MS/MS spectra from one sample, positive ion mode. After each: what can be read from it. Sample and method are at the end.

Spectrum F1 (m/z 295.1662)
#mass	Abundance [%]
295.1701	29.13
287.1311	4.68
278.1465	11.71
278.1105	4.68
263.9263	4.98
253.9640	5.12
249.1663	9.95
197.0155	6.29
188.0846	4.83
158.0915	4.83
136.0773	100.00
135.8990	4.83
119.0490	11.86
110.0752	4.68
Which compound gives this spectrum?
Likely formula C15H22N2O4 ([M+H]+, ion C15H23N2O4+). Class: Carboxylic acids and derivatives. Estimated probability 0.98. Observed at 1.5 min.
Assigned peaks: 119.0490 = C8H7O+; 136.0773 = C8H10NO+; 295.1701 = C15H23N2O4+ (precursor)

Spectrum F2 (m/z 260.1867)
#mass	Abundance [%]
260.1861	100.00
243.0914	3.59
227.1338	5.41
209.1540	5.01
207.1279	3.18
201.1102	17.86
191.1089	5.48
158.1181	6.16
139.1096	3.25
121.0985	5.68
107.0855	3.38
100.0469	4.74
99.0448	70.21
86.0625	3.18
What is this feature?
Composition C13H26NO4+; not identified further. Estimated probability 0.96. Observed at 2.5 min.
Assigned peaks: 99.0448 = C5H7O2+; 107.0855 = C8H11+; 158.1181 = C8H16NO2+; 260.1861 = C13H26NO4+ (precursor)

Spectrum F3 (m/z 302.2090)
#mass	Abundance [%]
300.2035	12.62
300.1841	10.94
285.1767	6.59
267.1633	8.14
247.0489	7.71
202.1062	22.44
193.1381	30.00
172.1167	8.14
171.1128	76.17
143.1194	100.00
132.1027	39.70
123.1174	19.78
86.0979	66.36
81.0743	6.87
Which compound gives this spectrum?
Likely formula C14H27N3O4 ([M+H]+, ion C14H28N3O4+). Estimated probability 0.92. Observed at 2.5 min.
Assigned peaks: 86.0979 = C5H12N+; 123.1174 = C9H15+; 132.1027 = C6H14NO2+; 143.1194 = C7H15N2O+; 171.1128 = C8H15N2O2+
Chance of each structure for C14H27N3O4 [M+H]+: 7% Gly-Leu-Ile, CCC(C)C(NC(=O)C(CC(C)C)NC(=O)CN)C(=O)O; 5% Gly-Leu-Leu, CC(C)CC(NC(=O)C(CC(C)C)NC(=O)CN)C(=O)O; 4% CC(C)CC(N)C(=O)NCC(=O)NC(CC(C)C)C(=O)O; 4% Gly-Ile-Leu, CCC(C)C(NC(=O)CN)C(=O)NC(CC(C)C)C(=O)O; 4% Gly-Ile-Ile, CCC(C)C(NC(=O)C(NC(=O)CN)C(C)CC)C(=O)O; 76% something else

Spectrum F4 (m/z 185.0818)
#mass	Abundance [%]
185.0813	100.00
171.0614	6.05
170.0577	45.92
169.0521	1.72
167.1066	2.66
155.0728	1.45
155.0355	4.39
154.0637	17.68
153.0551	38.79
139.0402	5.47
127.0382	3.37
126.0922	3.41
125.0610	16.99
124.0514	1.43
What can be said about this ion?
C9H12O4, [M+H]+: 3,4,5-Trimethoxyphenol or an isomer (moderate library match). COc1cc(O)cc(OC)c1OC. Class: Benzenoids > Phenols. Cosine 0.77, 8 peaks. Observed at 2.5 min.
Assigned peaks: 125.0610 = C7H9O2+ loss of C2H4O2; 139.0402 = C7H7O3+ loss of C2H6O; 153.0551 = C8H9O3+ loss of CH4O; 154.0637 = C8H10O3+•; 155.0355 = C7H7O4+ loss of C2H6; 170.0577 = C8H10O4+•; 185.0813 = C9H13O4+ (precursor)

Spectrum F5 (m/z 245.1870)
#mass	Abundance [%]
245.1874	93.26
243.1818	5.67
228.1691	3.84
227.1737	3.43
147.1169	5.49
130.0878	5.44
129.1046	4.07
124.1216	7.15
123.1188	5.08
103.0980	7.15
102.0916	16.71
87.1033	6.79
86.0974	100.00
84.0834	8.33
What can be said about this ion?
Likely formula C12H24N2O3 ([M+H]+, ion C12H25N2O3+). Class: Carboxylic acids and derivatives. Estimated probability 0.93. Observed at 1.7 min.
Assigned peaks: 86.0974 = C5H12N+; 102.0916 = C5H12NO+; 130.0878 = C6H12NO2+; 147.1169 = C11H15+ loss of CH10N2O3; 245.1874 = C12H25N2O3+ (precursor)
Chance of each structure for C12H24N2O3 [M+H]+: 23% Leucylleucine, CC(C)CC(N)C(=O)NC(CC(C)C)C(=O)O; 6% H-Leu-Ile-OH, CCC(C)C(NC(=O)C(N)CC(C)C)C(=O)O; 71% something else

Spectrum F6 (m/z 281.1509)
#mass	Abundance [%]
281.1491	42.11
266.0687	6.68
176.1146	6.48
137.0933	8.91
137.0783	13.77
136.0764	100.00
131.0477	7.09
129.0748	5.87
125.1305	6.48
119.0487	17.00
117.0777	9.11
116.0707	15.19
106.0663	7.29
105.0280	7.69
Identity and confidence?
Likely formula C14H20N2O4 ([M+H]+, ion C14H21N2O4+). Class: Carboxylic acids and derivatives. Estimated probability 0.92. Observed at 0.7 min.
Assigned peaks: 106.0663 = C7H8N+; 116.0707 = C5H10NO2+; 119.0487 = C8H7O+; 136.0764 = C8H10NO+; 137.0933 = C4H13N2O3+; 281.1491 = C14H21N2O4+ (precursor)
Chance of each structure for C14H20N2O4 [M+H]+: 14% Tyrosyl-Valine, CC(C)C(NC(=O)C(N)Cc1ccc(O)cc1)C(=O)O; 86% something else

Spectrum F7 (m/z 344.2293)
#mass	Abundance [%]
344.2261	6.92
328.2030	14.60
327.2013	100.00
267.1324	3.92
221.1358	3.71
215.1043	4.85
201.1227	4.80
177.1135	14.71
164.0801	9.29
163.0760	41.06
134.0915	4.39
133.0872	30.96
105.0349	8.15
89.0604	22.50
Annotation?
[M+NH4]+ of C14H30O8: heptaethylene glycol, OCCOCCOCCOCCOCCOCCOCCO. Class: Organooxygen compounds. Estimated probability 0.90. Observed at 2.2 min.
Assigned peaks: 89.0604 = C4H9O2+ (*CCOCCO); 105.0349 = C7H5O+; 133.0872 = C6H13O3+ (*CCOCCOCCO); 163.0760 = C10H11O2+; 177.1135 = C8H17O4+ (*CCOCCOCCOCCO); 327.2013 = C14H31O8+ loss of NH3; 344.2261 = C14H34NO8+ (precursor)
Chance of each structure for C14H30O8 [M+NH4]+: 90% heptaethylene glycol, OCCOCCOCCOCCOCCOCCOCCO; 10% something else

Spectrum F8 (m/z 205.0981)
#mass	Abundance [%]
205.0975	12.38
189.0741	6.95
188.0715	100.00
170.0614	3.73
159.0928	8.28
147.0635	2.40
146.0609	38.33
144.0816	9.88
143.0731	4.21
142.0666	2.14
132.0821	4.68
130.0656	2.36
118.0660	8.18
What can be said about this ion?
C11H12N2O2, seen as [M+H]+. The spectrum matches Tryptophan, NC(Cc1c[nH]c2ccccc12)C(=O)O (MSI level 2). The spectrum does not separate it from O=C(O)CNCc1c[nH]c2ccccc12. Belongs to Indoles and derivatives. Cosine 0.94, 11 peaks. Observed at 0.9 min.
Assigned peaks: 118.0660 = C8H8N+ loss of C3H5NO2; 130.0656 = C9H8N+ loss of C2H5NO2; 132.0821 = C9H10N+ loss of C2H3NO2; 142.0666 = C10H8N+ loss of CH5NO2; 144.0816 = C10H10N+ loss of CH3NO2; 146.0609 = C9H8NO+ loss of C2H5NO; 159.0928 = C10H11N2+ loss of CH2O2; 170.0614 = C11H8NO+ loss of H2O + NH3; 188.0715 = C11H10NO2+ loss of NH3; 205.0975 = C11H13N2O2+ (precursor)

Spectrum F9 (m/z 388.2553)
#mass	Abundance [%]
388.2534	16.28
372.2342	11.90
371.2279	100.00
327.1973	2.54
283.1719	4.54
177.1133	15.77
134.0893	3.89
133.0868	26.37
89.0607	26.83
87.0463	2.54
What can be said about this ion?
[M+NH4]+ of C16H34O9: Octaethylene glycol, OCCOCCOCCOCCOCCOCCOCCOCCO. Class: Organooxygen compounds. Estimated probability 0.90. Observed at 2.3 min.
Assigned peaks: 89.0607 = C4H9O2+ (*CCOCCO); 133.0868 = C6H13O3+ (*CCOCCOCCO); 177.1133 = C8H17O4+ (*CCOCCOCCOCCO); 371.2279 = C16H35O9+ loss of NH3; 388.2534 = C16H38NO9+ (precursor)
Chance of each structure for C16H34O9 [M+NH4]+: 90% Octaethylene glycol, OCCOCCOCCOCCOCCOCCOCCOCCO; 10% something else

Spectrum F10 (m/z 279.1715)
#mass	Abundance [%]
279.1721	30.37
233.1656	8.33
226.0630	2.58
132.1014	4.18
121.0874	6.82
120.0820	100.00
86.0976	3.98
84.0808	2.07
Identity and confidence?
Putatively H-Phe-Leu-OH (C15H22N2O3, [M+H]+): CC(C)CC(NC(=O)C(N)Cc1ccccc1)C(=O)O The spectrum does not separate it from Phenylalanylisoleucine (CCC(C)C(NC(=O)C(N)Cc1ccccc1)C(=O)O). Class: Carboxylic acids and derivatives. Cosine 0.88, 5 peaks. Observed at 2.3 min.
Assigned peaks: 86.0976 = C5H12N+; 120.0820 = C8H10N+; 132.1014 = C6H14NO2+; 233.1656 = C14H21N2O+ loss of CH2O2; 279.1721 = C15H23N2O3+ (precursor)

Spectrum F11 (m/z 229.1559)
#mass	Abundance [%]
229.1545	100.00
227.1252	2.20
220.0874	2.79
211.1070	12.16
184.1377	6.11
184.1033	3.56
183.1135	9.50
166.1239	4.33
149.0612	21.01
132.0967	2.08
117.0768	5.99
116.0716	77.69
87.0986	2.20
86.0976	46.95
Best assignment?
Likely formula C11H20N2O3 ([M+H]+, ion C11H21N2O3+). Class: Carboxylic acids and derivatives. Estimated probability 0.93. Observed at 0.9 min.
Assigned peaks: 86.0976 = C5H12N+; 116.0716 = C5H10NO2+; 166.1239 = C10H16NO+ loss of CH5NO2; 183.1135 = C9H15N2O2+ loss of C2H6O; 229.1545 = C11H21N2O3+ (precursor)
Chance of each structure for C11H20N2O3 [M+H]+: 19% H-Ile-Pro-OH, CCC(C)C(N)C(=O)N1CCCC1C(=O)O; 9% Leucylproline, CC(C)CC(N)C(=O)N1CCCC1C(=O)O; 72% something else

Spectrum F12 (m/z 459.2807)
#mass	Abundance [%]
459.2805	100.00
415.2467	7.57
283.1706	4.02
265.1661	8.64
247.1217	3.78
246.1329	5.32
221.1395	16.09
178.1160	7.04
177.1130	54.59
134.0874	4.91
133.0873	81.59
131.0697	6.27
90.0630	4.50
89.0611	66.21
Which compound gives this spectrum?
[M+H]+ of C20H42O11: decaethylene glycol, OCCOCCOCCOCCOCCOCCOCCOCCOCCOCCO. Class: Organooxygen compounds. Estimated probability 0.91. Observed at 2.6 min.
Assigned peaks: 89.0611 = C4H9O2+ (*CCOCCO); 133.0873 = C6H13O3+ (*CCOCCOCCO); 177.1130 = C8H17O4+ (*CCOCCOCCOCCO); 221.1395 = C10H21O5+ (*CCOCCOCCOCCOCCO); 265.1661 = C12H25O6+ (*CCOCCOCCOCCOCCOCCO); 459.2805 = C20H43O11+ (precursor)
Chance of each structure for C20H42O11 [M+H]+: 91% decaethylene glycol, OCCOCCOCCOCCOCCOCCOCCOCCOCCOCCO; 9% something else

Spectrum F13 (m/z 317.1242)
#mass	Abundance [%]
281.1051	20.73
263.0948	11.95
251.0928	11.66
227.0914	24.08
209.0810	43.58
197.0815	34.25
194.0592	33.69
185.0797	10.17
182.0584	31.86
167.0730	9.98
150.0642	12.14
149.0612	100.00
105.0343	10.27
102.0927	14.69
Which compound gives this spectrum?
Composition C14H21O8+; not identified further. Possibly formed in the source. Estimated probability 0.98. Observed at 2.1 min.
Assigned peaks: 105.0343 = C7H5O+; 149.0612 = C9H9O2+; 182.0584 = C9H10O4+•; 194.0592 = C10H10O4+•; 197.0815 = C10H13O4+; 209.0810 = C11H13O4+; 227.0914 = C11H15O5+ loss of C3H6O3; 251.0928 = C13H15O5+ loss of CH6O3; 281.1051 = C14H17O6+ loss of 2 H2O

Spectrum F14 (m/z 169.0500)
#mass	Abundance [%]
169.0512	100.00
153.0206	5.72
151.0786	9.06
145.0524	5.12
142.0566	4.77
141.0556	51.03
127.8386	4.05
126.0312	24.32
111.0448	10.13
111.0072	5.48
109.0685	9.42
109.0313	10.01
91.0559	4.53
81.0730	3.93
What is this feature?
Likely formula C8H8O4 ([M+H]+, ion C8H9O4+). Estimated probability 0.92. Observed at 1.7 min.
Assigned peaks: 111.0072 = C5H3O3+ loss of C3H6O; 111.0448 = C6H7O2+ loss of C2H2O2; 126.0312 = C6H6O3+•; 141.0556 = C7H9O3+ loss of CO; 169.0512 = C8H9O4+ (precursor)
Chance of each structure for C8H8O4 [M+H]+: 7% 3-methoxy-5-methylcyclohex-5-ene-1,2,4-trione, COC1C(=O)C(=O)C=C(C)C1=O; 6% 2,6-Dimethoxyquinone, COC1=CC(=O)C=C(OC)C1=O; 87% something else

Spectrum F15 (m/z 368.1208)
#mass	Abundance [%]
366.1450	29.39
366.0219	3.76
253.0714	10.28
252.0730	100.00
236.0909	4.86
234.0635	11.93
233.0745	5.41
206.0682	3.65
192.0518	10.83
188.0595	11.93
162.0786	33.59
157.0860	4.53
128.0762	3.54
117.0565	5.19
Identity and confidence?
Likely formula C14H17N5O7 ([M+H]+, ion C14H18N5O7+). Class: Purine nucleosides. Estimated probability 0.95. Observed at 0.8 min.
Assigned peaks: 157.0860 = C8H13O3+; 162.0786 = C7H8N5+; 188.0595 = C10H8N2O2+•; 252.0730 = C9H10N5O4+
Chance of each structure for C14H17N5O7 [M+H]+: 24% O=C(O)CC(Nc1ncnc2c1ncn2C1CC(O)C(CO)O1)C(=O)O (in silico); 76% something else

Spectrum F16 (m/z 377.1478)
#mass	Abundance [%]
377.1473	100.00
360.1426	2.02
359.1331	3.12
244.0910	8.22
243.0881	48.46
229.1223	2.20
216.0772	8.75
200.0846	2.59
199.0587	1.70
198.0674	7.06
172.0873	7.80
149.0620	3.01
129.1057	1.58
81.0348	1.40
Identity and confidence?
[M+H]+ of C17H20N4O6: Riboflavin, Cc1cc2nc3c(=O)[nH]c(=O)nc-3n(CC(O)C(O)C(O)CO)c2cc1C. Class: Pteridines and derivatives. Estimated probability 0.91. Observed at 2.3 min.
Assigned peaks: 172.0873 = C10H10N3+; 198.0674 = C11H8N3O+; 216.0772 = C11H10N3O2+; 377.1473 = C17H21N4O6+ (precursor)
Chance of each structure for C17H20N4O6 [M+H]+: 91% Riboflavin, Cc1cc2nc3c(=O)[nH]c(=O)nc-3n(CC(O)C(O)C(O)CO)c2cc1C; 9% something else

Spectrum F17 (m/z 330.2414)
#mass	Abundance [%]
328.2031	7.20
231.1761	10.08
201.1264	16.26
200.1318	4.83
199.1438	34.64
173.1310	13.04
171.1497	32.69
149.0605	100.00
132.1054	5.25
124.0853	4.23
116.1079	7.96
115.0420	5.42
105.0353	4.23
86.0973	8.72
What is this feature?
Likely formula C16H31N3O4 ([M+H]+, ion C16H32N3O4+). Estimated probability 0.95. Observed at 2.4 min.
Assigned peaks: 86.0973 = C5H12N+; 116.1079 = C6H14NO+; 149.0605 = C9H9O2+; 171.1497 = C9H19N2O+; 199.1438 = C10H19N2O2+
Chance of each structure for C16H31N3O4 [M+H]+: 6% Val-Val-Ile, CCC(C)C(NC(=O)C(NC(=O)C(N)C(C)C)C(C)C)C(=O)O; 5% Val-Val-Leu, CC(C)CC(NC(=O)C(NC(=O)C(N)C(C)C)C(C)C)C(=O)O; 89% something else

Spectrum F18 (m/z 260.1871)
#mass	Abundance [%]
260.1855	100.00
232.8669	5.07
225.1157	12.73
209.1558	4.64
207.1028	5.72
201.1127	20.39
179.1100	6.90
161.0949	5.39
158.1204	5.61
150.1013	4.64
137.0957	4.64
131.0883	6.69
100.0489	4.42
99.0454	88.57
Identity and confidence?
Composition C13H26NO4+; not identified further. Estimated probability 0.92. Observed at 2.5 min.
Assigned peaks: 99.0454 = C5H7O2+; 137.0957 = C9H13O+; 201.1127 = C10H17O4+ loss of C3H9N; 260.1855 = C13H26NO4+ (precursor)

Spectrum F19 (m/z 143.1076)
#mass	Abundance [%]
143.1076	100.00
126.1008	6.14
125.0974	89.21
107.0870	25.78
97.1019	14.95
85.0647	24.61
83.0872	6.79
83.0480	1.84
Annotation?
Composition C8H15O2+; not identified further. Class: Lactones. Estimated probability 1.00. Observed at 1.0 min.
Assigned peaks: 85.0647 = C5H9O+ loss of C3H6O; 97.1019 = C7H13+ loss of CH2O2; 107.0870 = C8H11+ loss of 2 H2O; 125.0974 = C8H13O+ loss of H2O; 143.1076 = C8H15O2+ (precursor)

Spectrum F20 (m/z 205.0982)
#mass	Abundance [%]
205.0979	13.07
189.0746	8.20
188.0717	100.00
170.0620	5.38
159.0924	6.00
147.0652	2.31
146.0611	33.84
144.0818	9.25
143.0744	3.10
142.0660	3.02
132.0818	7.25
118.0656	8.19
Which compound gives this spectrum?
Putatively Tryptophan (C11H12N2O2, [M+H]+): c1ccc2c(CC(N)C(=O)O)c[nH]c2c1 The isomer O=C(O)CNCc1c[nH]c2ccccc12 fits about as well. Compound class: Organoheterocyclic compounds > Indoles and derivatives. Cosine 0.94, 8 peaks. Observed at 0.9 min.
Assigned peaks: 118.0656 = C8H8N+ loss of C3H5NO2; 132.0818 = C9H10N+ loss of C2H3NO2; 142.0660 = C10H8N+ loss of CH5NO2; 144.0818 = C10H10N+ loss of CH3NO2; 146.0611 = C9H8NO+ loss of C2H5NO; 159.0924 = C10H11N2+ loss of CH2O2; 170.0620 = C11H8NO+ loss of H2O + NH3; 188.0717 = C11H10NO2+ loss of NH3; 205.0979 = C11H13N2O2+ (precursor)

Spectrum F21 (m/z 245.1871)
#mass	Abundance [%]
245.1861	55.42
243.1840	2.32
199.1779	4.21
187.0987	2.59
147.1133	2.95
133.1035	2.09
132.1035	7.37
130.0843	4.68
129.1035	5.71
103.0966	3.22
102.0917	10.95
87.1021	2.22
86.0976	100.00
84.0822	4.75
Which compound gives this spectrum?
C12H24N2O3, [M+H]+: Leucylleucine or an isomer (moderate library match). N(C(=O)C(N)CC(C)C)C(CC(C)C)C(=O)O Ambiguous: H-Leu-Ile-OH (CCC(C)C(NC(=O)C(N)CC(C)C)C(=O)O) fits too. (Organic acids and derivatives > Carboxylic acids and derivatives). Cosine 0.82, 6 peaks. Observed at 1.7 min.
Assigned peaks: 86.0976 = C5H12N+; 132.1035 = C6H14NO2+; 147.1133 = C6H15N2O2+ loss of C6H10O; 245.1861 = C12H25N2O3+ (precursor)

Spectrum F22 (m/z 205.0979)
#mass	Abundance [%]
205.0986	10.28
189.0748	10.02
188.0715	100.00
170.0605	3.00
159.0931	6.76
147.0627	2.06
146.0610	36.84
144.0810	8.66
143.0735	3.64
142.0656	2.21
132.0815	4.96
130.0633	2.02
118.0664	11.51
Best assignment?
C11H12N2O2, seen as [M+H]+. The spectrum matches Tryptophan, NC(Cc1c[nH]c2ccccc12)C(=O)O (MSI level 2). Ambiguous: O=C(O)CNCc1c[nH]c2ccccc12 fits too. Class: Organoheterocyclic compounds / Indoles and derivatives. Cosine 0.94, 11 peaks. Observed at 1.0 min.
Assigned peaks: 118.0664 = C8H8N+ loss of C3H5NO2; 132.0815 = C9H10N+ loss of C2H3NO2; 142.0656 = C10H8N+ loss of CH5NO2; 144.0810 = C10H10N+ loss of CH3NO2; 146.0610 = C9H8NO+ loss of C2H5NO; 159.0931 = C10H11N2+ loss of CH2O2; 170.0605 = C11H8NO+ loss of H2O + NH3; 188.0715 = C11H10NO2+ loss of NH3; 205.0986 = C11H13N2O2+ (precursor)

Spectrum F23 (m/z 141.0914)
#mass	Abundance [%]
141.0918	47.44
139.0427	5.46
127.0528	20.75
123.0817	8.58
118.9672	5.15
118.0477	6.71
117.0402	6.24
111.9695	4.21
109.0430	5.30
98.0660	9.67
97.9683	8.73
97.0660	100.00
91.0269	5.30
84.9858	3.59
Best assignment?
Composition C8H13O2+; not identified further. Estimated probability 0.98. Observed at 1.1 min.
Assigned peaks: 97.0660 = C6H9O+ loss of C2H4O; 123.0817 = C8H11O+ loss of H2O; 141.0918 = C8H13O2+ (precursor)
Chance of each structure for C8H12O2 [M+H]+: 13% 1-methyl-8-oxabicyclo[3.2.1]oct-6-en-3-ol, CC12C=CC(CC(O)C1)O2; 4% 1,4-dioxaspiro[4.5]dec-6-ene, C1=CC2(CCC1)OCCO2; 83% something else

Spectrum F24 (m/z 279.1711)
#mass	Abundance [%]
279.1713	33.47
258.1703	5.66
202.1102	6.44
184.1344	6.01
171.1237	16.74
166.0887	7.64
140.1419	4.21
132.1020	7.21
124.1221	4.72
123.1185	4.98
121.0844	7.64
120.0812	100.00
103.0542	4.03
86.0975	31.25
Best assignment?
Likely formula C15H22N2O3 ([M+H]+, ion C15H23N2O3+). Class: Carboxylic acids and derivatives. Estimated probability 0.95. Observed at 2.5 min.
Assigned peaks: 86.0975 = C5H12N+; 103.0542 = C8H7+; 120.0812 = C8H10N+; 123.1185 = C9H15+; 132.1020 = C6H14NO2+; 184.1344 = C10H18NO2+ loss of C5H5NO; 279.1713 = C15H23N2O3+ (precursor)

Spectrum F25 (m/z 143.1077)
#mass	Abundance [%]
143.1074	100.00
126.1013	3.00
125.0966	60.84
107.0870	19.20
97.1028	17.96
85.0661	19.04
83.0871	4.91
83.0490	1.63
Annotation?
Composition C8H15O2+; not identified further. Class: Lactones. Estimated probability 1.00. Observed at 1.0 min.
Assigned peaks: 83.0871 = C6H11+ loss of C2H4O2; 85.0661 = C5H9O+ loss of C3H6O; 97.1028 = C7H13+ loss of CH2O2; 107.0870 = C8H11+ loss of 2 H2O; 125.0966 = C8H13O+ loss of H2O; 143.1074 = C8H15O2+ (precursor)

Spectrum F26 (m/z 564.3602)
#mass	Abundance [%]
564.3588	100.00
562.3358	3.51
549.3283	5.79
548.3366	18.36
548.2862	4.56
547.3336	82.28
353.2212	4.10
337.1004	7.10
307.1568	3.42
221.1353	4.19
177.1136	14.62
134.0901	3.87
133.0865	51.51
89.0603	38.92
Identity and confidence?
[M+NH4]+ of C24H50O13: dodecaethylene glycol, OCCOCCOCCOCCOCCOCCOCCOCCOCCOCCOCCOCCO. Class: Organooxygen compounds. Estimated probability 0.93. Observed at 2.7 min.
Assigned peaks: 89.0603 = C4H9O2+ (*CCOCCO); 133.0865 = C6H13O3+ (*CCOCCOCCO); 177.1136 = C8H17O4+ (*CCOCCOCCOCCO); 307.1568 = C17H23O5+; 337.1004 = C9H21O13+; 547.3336 = C24H51O13+ loss of NH3; 564.3588 = C24H54NO13+ (precursor)
Chance of each structure for C24H50O13 [M+NH4]+: 93% dodecaethylene glycol, OCCOCCOCCOCCOCCOCCOCCOCCOCCOCCOCCOCCO; 7% something else

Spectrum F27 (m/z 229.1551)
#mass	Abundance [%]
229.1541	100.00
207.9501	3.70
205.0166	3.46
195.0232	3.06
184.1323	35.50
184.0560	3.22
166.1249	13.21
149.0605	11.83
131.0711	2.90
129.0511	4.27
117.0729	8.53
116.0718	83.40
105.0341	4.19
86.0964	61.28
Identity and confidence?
Likely formula C11H20N2O3 ([M+H]+, ion C11H21N2O3+). Class: Carboxylic acids and derivatives. Estimated probability 0.98. Observed at 0.8 min.
Assigned peaks: 86.0964 = C5H12N+; 105.0341 = C7H5O+; 116.0718 = C5H10NO2+; 229.1541 = C11H21N2O3+ (precursor)
Chance of each structure for C11H20N2O3 [M+H]+: 22% H-Ile-Pro-OH, CCC(C)C(N)C(=O)N1CCCC1C(=O)O; 5% Leucylproline, CC(C)CC(N)C(=O)N1CCCC1C(=O)O; 73% something else

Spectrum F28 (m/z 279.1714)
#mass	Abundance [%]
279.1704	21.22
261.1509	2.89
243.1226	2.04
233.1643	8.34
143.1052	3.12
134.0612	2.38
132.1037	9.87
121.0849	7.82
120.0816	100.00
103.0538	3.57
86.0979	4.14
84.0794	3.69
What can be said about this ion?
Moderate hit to H-Phe-Leu-OH, CC(C)CC(NC(=O)C(N)Cc1ccccc1)C(=O)O; C15H22N2O3 as [M+H]+. The formula is firmer than the structure. The isomer Phenylalanylisoleucine (CCC(C)C(NC(=O)C(N)Cc1ccccc1)C(=O)O) fits about as well. Compound class: Carboxylic acids and derivatives. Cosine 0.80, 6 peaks. Observed at 2.3 min.
Assigned peaks: 86.0979 = C5H12N+; 103.0538 = C8H7+; 120.0816 = C8H10N+; 132.1037 = C6H14NO2+; 279.1704 = C15H23N2O3+ (precursor)

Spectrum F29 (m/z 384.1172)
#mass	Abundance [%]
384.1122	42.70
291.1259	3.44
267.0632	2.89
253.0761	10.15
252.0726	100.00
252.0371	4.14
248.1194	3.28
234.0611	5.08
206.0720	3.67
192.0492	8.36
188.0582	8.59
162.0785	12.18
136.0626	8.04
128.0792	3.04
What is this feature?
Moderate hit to S-N6-succinyladenosine, O=C(O)CC(Nc1ncnc2c1ncn2C1OC(CO)C(O)C1O)C(=O)O; C14H17N5O8 as [M+H]+. The formula is firmer than the structure. Belongs to Nucleosides, nucleotides, and analogues > Purine nucleosides. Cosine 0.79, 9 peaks. Observed at 0.7 min.
Assigned peaks: 136.0626 = C5H6N5+; 162.0785 = C7H8N5+; 188.0582 = C8H6N5O+; 206.0720 = C13H8N3+; 234.0611 = C8H12NO7+

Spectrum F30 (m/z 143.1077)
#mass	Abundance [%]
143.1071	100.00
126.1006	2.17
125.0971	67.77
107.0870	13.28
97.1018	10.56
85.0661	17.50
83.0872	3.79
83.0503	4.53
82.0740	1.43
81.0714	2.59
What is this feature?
Composition C8H15O2+; not identified further. Class: Lactones. Estimated probability 1.00. Observed at 1.0 min.
Assigned peaks: 83.0503 = C5H7O+ loss of C3H8O; 85.0661 = C5H9O+ loss of C3H6O; 97.1018 = C7H13+ loss of CH2O2; 107.0870 = C8H11+ loss of 2 H2O; 125.0971 = C8H13O+ loss of H2O; 143.1071 = C8H15O2+ (precursor)

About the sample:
Instrument: maXis
Run type: blank
Title: Danone fermentation study
Tags: fecal, fermentation, fermented foods
